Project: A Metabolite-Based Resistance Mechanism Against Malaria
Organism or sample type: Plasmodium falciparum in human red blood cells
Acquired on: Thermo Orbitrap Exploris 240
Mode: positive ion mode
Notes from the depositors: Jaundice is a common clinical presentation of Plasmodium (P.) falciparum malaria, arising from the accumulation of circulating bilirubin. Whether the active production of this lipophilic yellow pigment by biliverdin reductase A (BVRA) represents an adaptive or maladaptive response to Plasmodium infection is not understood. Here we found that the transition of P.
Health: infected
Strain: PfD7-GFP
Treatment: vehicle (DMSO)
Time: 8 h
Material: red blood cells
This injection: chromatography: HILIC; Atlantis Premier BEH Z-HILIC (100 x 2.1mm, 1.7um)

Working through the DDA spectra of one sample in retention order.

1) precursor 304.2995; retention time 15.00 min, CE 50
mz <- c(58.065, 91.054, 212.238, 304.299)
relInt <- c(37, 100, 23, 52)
ion <- c("C3H8N+", "C7H7+", "C14H30N+ (C7H8 lost)", "C21H38N+ (precursor)")
ID: The ion is C21H38N+. Likely class: Benzene and substituted derivatives.

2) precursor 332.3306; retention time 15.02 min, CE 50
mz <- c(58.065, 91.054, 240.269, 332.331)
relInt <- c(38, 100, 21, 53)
ion <- c("C3H8N+", "C7H7+", "C16H34N+ (C7H8 lost)", "C23H42N+ (precursor)")
ID: The ion is C23H42N+. Likely class: Benzene and substituted derivatives.

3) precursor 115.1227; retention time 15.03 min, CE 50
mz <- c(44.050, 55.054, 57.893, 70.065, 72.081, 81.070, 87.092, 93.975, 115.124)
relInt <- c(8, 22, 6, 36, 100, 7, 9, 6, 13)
ion <- c("C2H6N+ (C4H9N lost)", "C4H7+ (C2H8N2 lost)", NA, "C4H8N+ (C2H7N lost)", "C4H10N+ (C2H5N lost)", NA, "C4H11N2+ (C2H4 lost)", NA, "C6H15N2+ (precursor)")
ID: C6H15N2+; most likely C6H14N2 as [M+H]+. No structure assigned.
Candidates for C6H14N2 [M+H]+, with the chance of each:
2,4,5-trimethylimidazolidine, CC1NC(C)C(C)N1 5%
2-methyl-1,3-diazepane, CC1NCCCCN1 4%
N'-ethenylbutane-1,4-diamine, C=CNCCCCN 4%
2-(aziridin-1-yl)-2-methylpropan-1-amine, CC(C)(CN)N1CC1 3%
none of these 84%

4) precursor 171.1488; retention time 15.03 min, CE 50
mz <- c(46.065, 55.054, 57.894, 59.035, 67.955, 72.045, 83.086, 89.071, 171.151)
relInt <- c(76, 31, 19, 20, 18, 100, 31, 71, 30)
ion <- c("C2H8N+", "C4H7+", NA, NA, NA, "C3H6NO+ (C6H13N lost)", "C6H11+ (piece *C1CCCCC1)", "C3H9N2O+ (C6H10 lost)", "C9H19N2O+ (precursor)")
ID: 3-Cyclohexyl-1,1-dimethylurea, CN(C)C(=O)NC1CCCCC1; C9H18N2O, [M+H]+. No standard was run. Likely class: Organic carbonic acids and derivatives.
Candidates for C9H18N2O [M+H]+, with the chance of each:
3-Cyclohexyl-1,1-dimethylurea, CN(C)C(=O)NC1CCCCC1 91%
none of these 9%

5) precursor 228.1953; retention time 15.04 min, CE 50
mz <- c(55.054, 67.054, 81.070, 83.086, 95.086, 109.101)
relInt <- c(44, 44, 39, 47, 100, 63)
ion <- c("C4H7+", "C5H7+", "C6H9+", "C6H11+", "C7H11+", "C8H13+")
ID: The ion is C13H26NO2+.

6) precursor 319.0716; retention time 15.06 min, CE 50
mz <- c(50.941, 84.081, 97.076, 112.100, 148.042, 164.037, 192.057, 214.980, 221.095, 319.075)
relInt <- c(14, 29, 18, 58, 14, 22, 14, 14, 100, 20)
ion <- c(NA, "C5H10N+", "C5H9N2+", NA, "C5H10NO2S+", "C5H10NO3S+", NA, "C7H6NO3PS+•", "C8H17N2O3S+ (H3PO4 lost)", "C8H20N2O7PS+ (precursor)")
ID: C8H20N2O7PS+; most likely C8H19N2O7PS as [M+H]+. No structure assigned. Likely class: Organic phosphoric acids and derivatives.
Candidates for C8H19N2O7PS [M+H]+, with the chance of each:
O=P(O)(O)OCCN1CCN(CCS(=O)(=O)O)CC1 (in silico) 24%
none of these 76%

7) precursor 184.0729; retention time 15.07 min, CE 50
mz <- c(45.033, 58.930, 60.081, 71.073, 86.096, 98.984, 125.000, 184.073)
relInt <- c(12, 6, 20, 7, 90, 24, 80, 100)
ion <- c("C2H5O+", NA, "C3H10N+", NA, "C5H12N+ (H3PO4 lost)", "H4O4P+ (C5H11N lost)", "C2H6O4P+ (C3H9N lost)", "C5H15NO4P+ (precursor)")
ID: The ion is C5H15NO4P+.

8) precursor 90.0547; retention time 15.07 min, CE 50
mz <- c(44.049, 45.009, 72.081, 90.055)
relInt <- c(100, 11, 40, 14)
ion <- c("C2H6N+ (CH2O2 lost)", NA, NA, "C3H8NO2+ (precursor)")
ID: C3H8NO2+; most likely C3H7NO2 as [M+H]+. No structure assigned. Likely class: Carboxylic acids and derivatives.
Candidates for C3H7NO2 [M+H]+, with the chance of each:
Alanine, CC(N)C(=O)O 15%
Sarcosine, CNCC(=O)O 5%
none of these 80%
